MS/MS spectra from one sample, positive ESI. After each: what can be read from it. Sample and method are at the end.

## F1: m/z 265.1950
67.0545[5%] [C5H7+],
79.0544[3%] [C6H7+],
81.0700[8%] [C6H9+],
93.0698[6%] [C7H9+],
95.0854[9%] [C7H11+],
107.0854[4%] [C8H11+],
109.1011[3%] [C8H13+],
117.0698[3%] [C9H9+],
121.1010[3%] [C9H13+],
129.0697[5%] [C10H9+],
135.1166[3%] [C10H15+],
141.0697[8%] [C11H9+],
143.0854[3%] [C11H11+],
145.1012[3%] [C11H13+],
155.0854[7%] [C12H11+],
167.0854[9%] [C13H11+ (C7H14 lost)],
169.1010[9%] [C13H13+ (C7H12 lost)],
171.1166[6%] [C13H15+ (C7H10 lost)],
181.1009[26%] [C14H13+ (C6H12 lost)],
183.1166[14%] [C14H15+ (C6H10 lost)],
185.1323[3%] [C14H17+ (C6H8 lost)],
195.1166[17%] [C15H15+ (C5H10 lost)],
197.1323[8%] [C15H17+ (C5H8 lost)],
209.1324[13%] [C16H17+ (C4H8 lost)],
222.1401[5%] [C17H18+•],
223.1480[35%] [C17H19+ (C3H6 lost)],
237.1637[6%] [C18H21+ (C2H4 lost)],
265.1948[100%] [C20H25+ (precursor)]
Annotation: The ion is C20H25+. tR 6.0 min.

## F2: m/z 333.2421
57.0339[17%] [C3H5O+],
67.0545[16%] [C5H7+],
69.0702[15%] [C5H9+],
79.0544[16%] [C6H7+],
81.0700[22%] [C6H9+],
91.0542[18%] [C7H7+],
93.0698[17%] [C7H9+],
95.0855[28%] [C7H11+],
105.0698[100%] [C8H9+],
107.0855[13%] [C8H11+],
111.0439[17%] [C6H7O2+],
117.0698[13%] [C9H9+],
119.0854[22%] [C9H11+],
121.1010[13%] [C9H13+],
129.0696[13%] [C10H9+],
131.0854[17%] [C10H11+],
133.1010[37%] [C10H13+],
145.1009[13%] [C11H13+],
147.1166[26%] [C11H15+],
157.1012[15%] [C12H13+],
159.1167[18%] [C12H15+],
161.1323[12%] [C12H17+],
163.0754[16%] [C10H11O2+],
171.1166[23%] [C13H15+],
173.1324[24%] [C13H17+],
175.1480[31%] [C13H19+],
241.1949[28%] [C18H25+ (C3H8O3 lost)],
333.2424[87%] [C21H33O3+ (precursor)]
Annotation: The ion is C21H33O3+. tR 5.8 min.

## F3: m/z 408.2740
58.0656[1%],
67.0546[1%],
81.0700[2%],
86.0964[3%],
87.1000[1%],
93.0697[1%],
107.0856[1%],
109.1010[1%],
110.0600[2%],
121.1011[1%],
124.0754[5%] [C7H10NO+],
136.0755[14%] [C8H10NO+],
140.0375[2%],
148.0034[3%],
150.0915[1%],
150.1268[2%],
155.0105[1%],
178.1225[65%] [C11H16NO+],
192.1382[5%] [C12H18NO+],
194.1540[1%],
316.2643[3%],
326.2473[1%],
332.2577[2%],
334.2721[3%],
344.2583[36%] [C22H34NO2+ (CH2O2 + H2O lost)],
362.2687[100%] [C22H36NO3+ (CH2O2 lost)],
390.2639[9%] [C23H36NO4+ (H2O lost)],
408.2796[8%]
Annotation: Ion C23H38NO5+, likely [M+H]+ of C23H37NO5; structure open. Likely class: Prenol lipids. tR 5.7 min.
Ranked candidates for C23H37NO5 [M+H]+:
CC(=CCCC(C)CCCC1=CCN(CC(=O)O)C1=O)CCCC(C)CC(=O)O (in silico): 13%
CC(=CCCC(C)CCCC1=CC(=O)N(CC(=O)O)C1)CCCC(C)CC(=O)O (in silico): 6%
not listed: 81%

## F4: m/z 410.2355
67.0546[6%],
81.0700[9%] [C6H9+],
86.0964[5%],
93.0698[7%] [C7H9+],
95.0856[6%] [C7H11+],
105.0698[6%] [C8H9+],
107.0856[5%] [C8H11+],
117.0699[6%] [C9H9+],
119.0855[6%] [C9H11+],
121.1009[8%] [C9H13+],
126.0218[100%] [C2H8NO3S+],
131.0854[10%] [C10H11+],
133.1011[9%] [C10H13+],
135.1167[8%] [C10H15+],
145.1011[8%] [C11H13+],
147.1168[8%] [C11H15+],
159.1165[10%] [C12H15+],
161.1324[8%] [C12H17+],
173.1321[9%] [C13H17+],
175.1481[7%] [C13H19+],
183.1165[6%] [C14H15+],
185.1323[6%] [C14H17+],
187.1479[13%] [C14H19+],
201.1636[14%] [C15H21+],
243.2106[5%] [C18H27+],
267.2104[20%] [C20H27+],
285.2211[36%] [C20H29O+],
410.2344[37%] [C22H36NO4S+ (precursor)]
Annotation: Lipid FA 20:5 amide of taurine (C22H35NO4S, [M+H]+), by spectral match. (N-acyl amide). tR 5.8 min.

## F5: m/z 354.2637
57.0704[5%] [C4H9+],
60.0448[6%] [C2H6NO+],
67.0545[7%] [C5H7+],
69.0702[4%] [C5H9+],
71.0858[5%] [C5H11+],
79.0545[4%] [C6H7+],
81.0700[11%] [C6H9+],
91.0542[5%] [C7H7+],
93.0698[8%] [C7H9+],
95.0856[9%] [C7H11+],
101.0596[4%] [C5H9O2+],
105.0698[6%] [C8H9+],
107.0854[5%] [C8H11+],
109.1010[5%] [C8H13+],
119.0855[11%] [C9H11+],
133.1011[8%] [C10H13+],
142.1588[12%] [C9H20N+],
147.0801[4%] [C10H11O+],
147.1169[4%] [C11H15+],
161.0961[5%] [C11H13O+],
231.2111[6%] [C17H27+],
259.2054[12%] [C18H27O+ (C2H9NO3 lost)],
276.2322[30%] [C18H30NO+ (C2H6O3 lost)],
277.2162[14%] [C18H29O2+ (C2H7NO2 lost)],
294.2426[100%] [C18H32NO2+ (C2H4O2 lost)],
318.2430[5%] [C20H32NO2+ (2 H2O lost)],
336.2540[11%] [C20H34NO3+ (H2O lost)],
354.2662[43%] [C20H36NO4+ (precursor)]
Annotation: The ion is C20H36NO4+. tR 6.0 min.

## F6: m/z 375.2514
67.0546[7%] [C5H7+],
79.0544[8%] [C6H7+],
81.0701[10%] [C6H9+],
91.0542[9%] [C7H7+],
93.0699[9%] [C7H9+],
95.0855[8%] [C7H11+],
105.0698[7%] [C8H9+],
117.0698[14%] [C9H9+],
121.1011[7%] [C9H13+],
129.0697[12%] [C10H9+],
131.0854[12%] [C10H11+],
133.1011[8%] [C10H13+],
143.0855[8%] [C11H11+],
145.1010[9%] [C11H13+],
157.1011[12%] [C12H13+],
169.1013[7%] [C13H13+],
171.1169[11%] [C13H15+],
173.1324[8%] [C13H17+],
181.1008[8%] [C14H13+],
185.1325[11%] [C14H17+],
195.1167[8%] [C15H15+],
199.1479[12%] [C15H19+],
209.1325[9%],
223.1483[8%],
241.1950[10%] [C18H25+],
265.1949[16%] [C20H25+],
283.2056[26%] [C20H27O+ (C3H8O3 lost)],
375.2514[100%] [C23H35O4+ (precursor)]
Annotation: The ion is C23H35O4+. tR 5.7 min.

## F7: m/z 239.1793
55.0548[2%] [C4H7+],
67.0546[7%] [C5H7+],
69.0701[3%] [C5H9+],
79.0543[3%] [C6H7+],
81.0700[8%] [C6H9+],
91.0542[2%] [C7H7+],
95.0855[4%] [C7H11+],
105.0699[2%] [C8H9+],
109.1012[2%] [C8H13+],
117.0698[3%] [C9H9+],
119.0854[2%] [C9H11+],
125.0961[2%],
129.0697[11%] [C10H9+],
131.0855[3%] [C10H11+],
141.0697[20%] [C11H9+ (C7H14 lost)],
143.0855[7%] [C11H11+ (C7H12 lost)],
145.1012[3%] [C11H13+ (C7H10 lost)],
155.0854[10%] [C12H11+ (C6H12 lost)],
157.1012[12%] [C12H13+ (C6H10 lost)],
159.1167[5%] [C12H15+ (C6H8 lost)],
169.1010[30%] [C13H13+ (C5H10 lost)],
171.1167[15%] [C13H15+ (C5H8 lost)],
173.1322[3%] [C13H17+ (C5H6 lost)],
183.1167[35%] [C14H15+ (C4H8 lost)],
197.1323[24%] [C15H17+ (C3H6 lost)],
211.1478[6%] [C16H19+ (C2H4 lost)],
221.1327[2%],
239.1794[100%] [C18H23+ (precursor)]
Annotation: The ion is C18H23+. tR 5.6 min.

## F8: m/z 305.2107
67.0545[8%] [C5H7+],
69.0702[5%] [C5H9+],
79.0544[7%] [C6H7+],
81.0700[21%] [C6H9+],
91.0542[5%] [C7H7+],
93.0699[11%] [C7H9+],
95.0855[15%] [C7H11+],
105.0698[6%] [C8H9+],
107.0855[9%] [C8H11+],
109.0647[9%] [C7H9O+],
109.1011[9%] [C8H13+],
111.0440[13%] [C6H7O2+],
119.0856[7%] [C9H11+],
121.1012[8%] [C9H13+],
125.0597[5%] [C7H9O2+],
131.0853[5%] [C10H11+],
133.1010[7%] [C10H13+],
135.0803[5%] [C9H11O+],
137.0596[100%] [C8H9O2+],
145.1012[5%] [C11H13+],
147.1167[8%] [C11H15+],
149.0961[6%] [C10H13O+],
161.0961[8%] [C11H13O+],
161.1324[6%] [C12H17+],
163.1118[5%] [C11H15O+],
175.1117[7%] [C12H15O+],
259.2055[6%] [C18H27O+ (CH2O2 lost)],
305.2110[12%] [C19H29O3+ (precursor)]
Annotation: The ion is C19H29O3+. tR 5.7 min.

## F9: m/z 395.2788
67.0546[5%] [C5H7+],
69.0701[6%] [C5H9+],
71.0858[4%] [C5H11+],
81.0700[9%] [C6H9+],
93.0698[7%] [C7H9+],
95.0854[9%] [C7H11+],
107.0854[6%] [C8H11+],
109.0647[7%] [C7H9O+],
109.1011[4%] [C8H13+],
119.0855[7%] [C9H11+],
121.1010[6%] [C9H13+],
123.0803[23%] [C8H11O+],
133.1010[4%] [C10H13+],
135.0801[5%] [C9H11O+],
137.0960[4%] [C9H13O+],
145.1010[5%] [C11H13+],
149.0961[5%] [C10H13O+],
155.0103[4%],
159.1167[4%] [C12H15+],
177.1272[8%] [C12H17O+],
179.1428[48%] [C12H19O+],
205.1583[8%] [C14H21O+],
247.1692[7%] [C16H23O2+],
275.2365[10%] [C19H31O+],
303.2316[84%] [C20H31O2+ (C3H8O3 lost)],
321.2422[3%] [C20H33O3+ (C3H6O2 lost)],
339.2159[4%] [C19H31O5+ (C4H8 lost)],
395.2789[100%] [C23H39O5+ (precursor)]
Annotation: Ion C23H39O5+, likely [M+H]+ of C23H38O5; structure open. tR 6.0 min.
Ranked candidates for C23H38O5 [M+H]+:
CCCCCc1oc(C=CCCCCCCC(=O)OCC(O)CO)c(C)c1C (in silico): 12%
not listed: 88%

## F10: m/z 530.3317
67.0546[40%] [C5H7+],
81.0700[43%] [C6H9+],
91.0541[46%] [C7H7+],
93.0698[45%] [C7H9+],
95.0856[49%] [C7H11+],
105.0698[58%] [C8H9+],
107.0856[33%] [C8H11+],
109.1011[22%] [C8H13+],
117.0697[23%] [C9H9+],
119.0854[60%] [C9H11+],
121.1010[51%] [C9H13+],
131.0855[29%] [C10H11+],
133.1010[59%] [C10H13+],
135.1167[35%] [C10H15+],
145.1007[26%] [C11H13+],
147.1167[58%] [C11H15+],
149.1327[21%] [C11H17+],
157.1010[25%] [C12H13+],
159.1169[52%] [C12H15+],
161.1321[98%] [C12H17+],
171.1170[35%] [C13H15+],
173.1320[23%] [C13H17+],
175.1484[70%] [C13H19+],
185.1323[38%] [C14H17+],
199.1475[20%] [C15H19+],
241.1948[88%] [C18H25+],
259.2052[100%] [C18H27O+],
351.2529[24%] [C21H35O4+]
Annotation: Ion C27H48NO9+, likely [M+NH4]+ of C27H44O9; structure open. tR 5.8 min.

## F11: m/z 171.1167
55.0547[2%] [C4H7+],
57.0339[1%],
67.0545[1%],
69.0702[1%],
79.0544[2%],
83.0856[1%],
89.0708[1%],
91.0542[4%] [C7H7+ (C6H8 lost)],
93.0699[1%],
97.1012[1%],
105.0699[1%],
107.0857[1%],
115.0542[2%],
117.0698[2%] [C9H9+ (C4H6 lost)],
125.0957[1%],
128.0619[7%] [C10H8+•],
129.0698[48%] [C10H9+ (C3H6 lost)],
130.0779[1%],
141.0698[1%],
142.0778[5%] [C11H10+•],
143.0855[36%] [C11H11+ (C2H4 lost)],
156.0933[8%] [C12H12+•],
171.1168[100%] [C13H15+ (precursor)]
Annotation: The ion is C13H15+. tR 5.7 min.

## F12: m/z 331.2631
57.0703[9%] [C4H9+],
67.0545[8%] [C5H7+],
69.0701[11%] [C5H9+],
81.0700[17%] [C6H9+],
83.0856[7%] [C6H11+],
93.0699[9%] [C7H9+],
95.0855[23%] [C7H11+],
105.0698[8%] [C8H9+],
107.0854[17%] [C8H11+],
109.1011[10%] [C8H13+],
119.0854[19%] [C9H11+],
121.1011[16%] [C9H13+],
123.0803[8%] [C8H11O+],
133.1010[13%] [C10H13+],
135.0803[10%] [C9H11O+],
135.1166[10%] [C10H15+],
147.1167[10%] [C11H15+],
149.0960[8%] [C10H13O+],
149.1323[9%] [C11H17+],
161.1323[12%] [C12H17+],
163.1480[17%] [C12H19+],
165.1273[8%] [C11H17O+],
173.1323[7%] [C13H17+],
175.1480[8%] [C13H19+],
179.1429[7%] [C12H19O+],
191.1428[14%] [C13H19O+],
303.2680[58%] [C21H35O+ (CO lost)],
331.2629[100%] [C22H35O2+ (precursor)]
Annotation: The ion is C22H35O2+. tR 6.0 min.

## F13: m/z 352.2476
55.0547[25%] [C4H7+],
57.0704[51%] [C4H9+],
67.0546[81%] [C5H7+],
69.0701[31%] [C5H9+],
71.0858[46%] [C5H11+],
79.0544[84%] [C6H7+],
81.0700[85%] [C6H9+],
91.0542[76%] [C7H7+],
93.0698[83%] [C7H9+],
95.0492[27%] [C6H7O+],
95.0855[63%] [C7H11+],
105.0697[56%] [C8H9+],
107.0855[37%] [C8H11+],
109.1013[30%] [C8H13+],
117.0697[54%] [C9H9+],
119.0855[73%] [C9H11+],
120.0886[27%],
121.1010[48%] [C9H13+],
129.0697[25%] [C10H9+],
131.0853[50%] [C10H11+],
133.1011[50%] [C10H13+],
137.0597[27%] [C8H9O2+],
145.1012[30%] [C11H13+],
147.0808[27%] [C10H11O+],
147.1167[27%] [C11H15+],
157.1015[30%] [C12H13+],
324.2527[100%] [C19H34NO3+ (CO lost)],
334.2410[28%]
Annotation: The ion is C20H34NO4+. tR 5.6 min.

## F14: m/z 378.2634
67.0545[81%] [C5H7+],
69.0701[59%] [C5H9+],
79.0544[81%] [C6H7+],
81.0700[93%] [C6H9+],
85.0286[33%] [C4H5O2+],
91.0542[100%] [C7H7+],
93.0699[99%] [C7H9+],
95.0854[77%] [C7H11+],
105.0697[96%] [C8H9+],
107.0491[37%] [C7H7O+],
107.0853[60%] [C8H11+],
109.1012[42%] [C8H13+],
117.0697[87%] [C9H9+],
119.0854[97%] [C9H11+],
121.1010[39%] [C9H13+],
129.0696[62%] [C10H9+],
131.0853[83%] [C10H11+],
133.1011[48%] [C10H13+],
135.0802[41%] [C9H11O+],
143.0856[63%] [C11H11+],
145.1009[69%] [C11H13+],
147.1167[38%] [C11H15+],
155.0851[36%] [C12H11+],
157.1011[49%] [C12H13+],
159.1161[35%] [C12H15+],
169.1007[46%] [C13H13+],
171.1168[41%] [C13H15+],
318.2417[34%] [C20H32NO2+ (C2H4O2 lost)]
Annotation: The ion is C22H36NO4+. tR 5.9 min.

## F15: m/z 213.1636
67.0545[3%] [C5H7+],
69.0701[4%] [C5H9+],
79.0543[2%] [C6H7+],
81.0699[2%] [C6H9+],
91.0541[5%] [C7H7+],
93.0699[4%] [C7H9+],
95.0855[3%] [C7H11+],
105.0699[23%] [C8H9+],
107.0854[3%] [C8H11+],
117.0697[6%] [C9H9+ (C7H12 lost)],
119.0854[18%] [C9H11+ (C7H10 lost)],
121.1012[7%] [C9H13+ (C7H8 lost)],
129.0697[16%] [C10H9+ (C6H12 lost)],
131.0853[8%] [C10H11+ (C6H10 lost)],
133.1012[5%] [C10H13+ (C6H8 lost)],
141.0697[3%] [C11H9+ (C5H12 lost)],
143.0855[24%] [C11H11+ (C5H10 lost)],
145.1010[8%] [C11H13+ (C5H8 lost)],
156.0927[2%],
157.1012[36%] [C12H13+ (C4H8 lost)],
167.0855[6%],
169.1012[12%] [C13H13+ (C3H8 lost)],
171.0800[2%],
171.1168[38%] [C13H15+ (C3H6 lost)],
185.0968[3%],
185.1324[13%] [C14H17+ (C2H4 lost)],
195.1166[9%],
213.1636[100%] [C16H21+ (precursor)]
Annotation: The ion is C16H21+. May be an in-source fragment. tR 5.5 min.

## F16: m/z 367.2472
55.0547[17%] [C4H7+],
57.0339[16%] [C3H5O+],
57.0703[45%] [C4H9+],
67.0545[27%] [C5H7+],
71.0858[52%] [C5H11+],
79.0543[21%] [C6H7+],
81.0700[42%] [C6H9+],
83.0492[18%] [C5H7O+],
93.0698[18%] [C7H9+],
95.0854[18%] [C7H11+],
101.0597[13%] [C5H9O2+],
107.0854[24%] [C8H11+],
111.0439[38%] [C6H7O2+],
117.0694[10%] [C9H9+],
121.0648[12%] [C8H9O+],
121.1010[12%] [C9H13+],
123.0806[9%] [C8H11O+],
123.1167[16%] [C9H15+],
129.0544[27%] [C6H9O3+],
131.0856[8%] [C10H11+],
135.0801[17%] [C9H11O+],
141.1270[37%] [C9H17O+],
211.0959[10%] [C11H15O4+],
247.2053[23%] [C17H27O+],
275.2006[25%] [C18H27O2+ (C3H8O3 lost)],
293.2107[20%] [C18H29O3+ (C3H6O2 lost)],
349.2377[13%] [C21H33O4+ (H2O lost)],
367.2464[100%] [C21H35O5+ (precursor)]
Annotation: Best ion formula, uncertain: C21H35O5+. tR 5.9 min.

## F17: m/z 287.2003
67.0545[6%] [C5H7+],
79.0543[8%] [C6H7+],
81.0700[12%] [C6H9+],
91.0542[10%] [C7H7+],
93.0699[12%] [C7H9+],
95.0854[10%] [C7H11+],
105.0698[11%] [C8H9+],
107.0855[9%] [C8H11+],
117.0698[19%] [C9H9+],
119.0854[12%] [C9H11+],
121.1011[9%] [C9H13+],
129.0698[6%] [C10H9+],
131.0854[19%] [C10H11+],
133.1010[12%] [C10H13+],
135.1166[6%] [C10H15+],
143.0855[9%] [C11H11+],
145.1010[16%] [C11H13+],
147.1166[6%] [C11H15+],
157.1012[9%] [C12H13+],
159.1167[17%] [C12H15+],
161.1324[7%] [C12H17+],
171.1165[10%] [C13H15+],
173.1324[15%] [C13H17+],
185.1322[10%] [C14H17+],
227.1791[22%] [C17H23+ (C2H4O2 lost)],
251.1791[10%] [C19H23+ (2 H2O lost)],
269.1898[14%] [C19H25O+ (H2O lost)],
287.2004[100%] [C19H27O2+ (precursor)]
Annotation: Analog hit: FA 20:5;O | [M+H-H2O]+ | delta -14.0157 | -CH2. 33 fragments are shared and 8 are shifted. That gives C19H27O2+. tR 5.9 min.

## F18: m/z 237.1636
67.0546[3%] [C5H7+],
69.0338[8%],
79.0544[2%] [C6H7+],
81.0700[4%] [C6H9+],
91.0541[2%] [C7H7+],
93.0699[4%] [C7H9+],
95.0856[3%] [C7H11+],
107.0853[3%] [C8H11+],
109.1012[3%] [C8H13+],
117.0697[3%] [C9H9+],
121.1011[2%] [C9H13+],
131.0854[3%] [C10H11+],
135.0802[3%],
153.0694[3%] [C12H9+ (C6H12 lost)],
155.0853[4%] [C12H11+ (C6H10 lost)],
157.1014[2%] [C12H13+ (C6H8 lost)],
165.0697[2%] [C13H9+ (C5H12 lost)],
167.0854[15%] [C13H11+ (C5H10 lost)],
169.1011[4%] [C13H13+ (C5H8 lost)],
181.1010[15%] [C14H13+ (C4H8 lost)],
183.1168[4%] [C14H15+ (C4H6 lost)],
193.1010[2%] [C15H13+ (C3H8 lost)],
194.1089[4%] [C15H14+•],
195.1167[39%] [C15H15+ (C3H6 lost)],
196.1244[2%],
208.1244[5%] [C16H16+•],
209.1324[16%] [C16H17+ (C2H4 lost)],
237.1639[100%] [C18H21+ (precursor)]
Annotation: The ion is C18H21+. tR 5.7 min.

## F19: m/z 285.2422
57.0340[22%] [C3H5O+],
57.0703[59%] [C4H9+],
67.0545[12%] [C5H7+],
69.0702[21%] [C5H9+],
71.0858[50%] [C5H11+],
81.0700[26%] [C6H9+],
83.0855[8%] [C6H11+],
85.1012[27%] [C6H13+],
89.0597[6%],
95.0854[39%] [C7H11+],
97.1011[10%] [C7H13+],
109.1011[18%] [C8H13+],
117.0699[6%] [C9H9+],
123.1166[10%] [C9H15+],
129.0699[8%],
131.0854[7%] [C10H11+],
143.0855[8%],
145.1012[8%] [C11H13+],
155.0853[6%],
157.1012[7%],
169.1010[8%],
171.1170[9%],
183.1172[8%],
211.1481[12%],
211.2056[9%] [C14H27O+ (C3H6O2 lost)],
225.1638[10%],
229.2161[11%] [C14H29O2+ (C3H4O lost)],
285.2430[100%] [C17H33O3+ (precursor)]
Annotation: The ion is C17H33O3+. Likely class: Glycerolipids. tR 5.5 min.

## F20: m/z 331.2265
67.0545[22%] [C5H7+],
79.0544[22%] [C6H7+],
81.0700[29%] [C6H9+],
91.0541[33%] [C7H7+],
93.0698[28%] [C7H9+],
95.0855[27%] [C7H11+],
97.0647[18%] [C6H9O+],
101.0597[80%] [C5H9O2+],
105.0698[35%] [C8H9+],
109.1011[18%] [C8H13+],
113.0596[17%] [C6H9O2+],
117.0698[50%] [C9H9+],
119.0854[29%] [C9H11+],
129.0546[61%] [C6H9O3+],
129.0694[40%] [C10H9+],
131.0854[62%] [C10H11+],
133.1010[23%] [C10H13+],
143.0853[33%] [C11H11+],
145.1011[46%] [C11H13+],
159.1168[21%] [C12H15+],
171.1164[17%] [C13H15+],
185.1321[23%] [C14H17+],
187.1479[100%] [C14H19+],
263.1792[18%] [C20H23+ (CH8O3 lost)],
281.1898[23%] [C20H25O+ (CH6O2 lost)],
299.2003[34%] [C20H27O2+ (CH4O lost)],
313.2164[18%] [C21H29O2+ (H2O lost)],
331.2267[71%] [C21H31O3+ (precursor)]
Annotation: The ion is C21H31O3+. tR 5.7 min.

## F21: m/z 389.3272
55.0547[1%] [C4H7+],
67.0546[3%] [C5H7+],
69.0701[1%] [C5H9+],
70.0653[1%] [C4H8N+],
72.0810[22%] [C4H10N+],
79.0544[3%] [C6H7+],
81.0700[4%] [C6H9+],
91.0543[3%] [C7H7+],
93.0699[4%] [C7H9+],
95.0855[3%] [C7H11+],
97.0760[4%] [C5H9N2+],
105.0699[3%] [C8H9+],
107.0855[3%] [C8H11+],
114.1025[24%] [C5H12N3+],
115.0865[3%] [C5H11N2O+],
119.0854[4%] [C9H11+],
121.1011[2%] [C9H13+],
131.0856[1%] [C10H11+],
133.1012[3%] [C10H13+],
135.1164[1%] [C10H15+],
145.1012[1%] [C11H13+],
147.1167[2%] [C11H15+],
161.1324[2%] [C12H17+],
175.1481[2%] [C13H19+],
329.2945[7%] [C22H37N2+ (CH4N2O lost)],
330.2791[15%] [C22H36NO+ (CH5N3 lost)],
372.3007[8%] [C23H38N3O+ (NH3 lost)],
389.3273[100%] [C23H41N4O+ (precursor)]
Annotation: Best ion formula, uncertain: C23H41N4O+. tR 5.8 min.

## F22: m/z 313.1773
57.0703[3%] [C4H9+],
69.0702[3%] [C5H9+],
79.0544[3%] [C6H7+],
81.0699[4%] [C6H9+],
91.0543[3%] [C7H7+],
95.0856[4%] [C7H11+],
105.0697[3%] [C8H9+],
117.0700[4%] [C9H9+],
119.0853[3%] [C9H11+],
129.0697[7%] [C10H9+],
131.0855[4%] [C10H11+],
143.0854[6%] [C11H11+],
145.1007[3%] [C11H13+],
155.0854[4%] [C12H11+],
157.1009[5%] [C12H13+],
169.1009[5%] [C13H13+],
171.1168[6%] [C13H15+],
183.1163[4%] [C14H15+],
185.1322[4%] [C14H17+],
197.1321[5%] [C15H17+],
199.1473[3%] [C15H19+],
221.1321[3%] [C17H17+ (CH9NaO3 lost)],
239.1792[5%] [C18H23+ (H3NaO3 lost)],
253.1950[3%],
263.1793[9%],
281.1896[8%],
295.1667[48%] [C18H24NaO2+ (H2O lost)],
313.1781[100%] [C18H26NaO3+ (precursor)]
Annotation: The ion is C18H26NaO3+. This ion alone may not settle the call. tR 5.6 min.

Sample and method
Source given for the study: environmental samples
Instrument: Q Exactive
Run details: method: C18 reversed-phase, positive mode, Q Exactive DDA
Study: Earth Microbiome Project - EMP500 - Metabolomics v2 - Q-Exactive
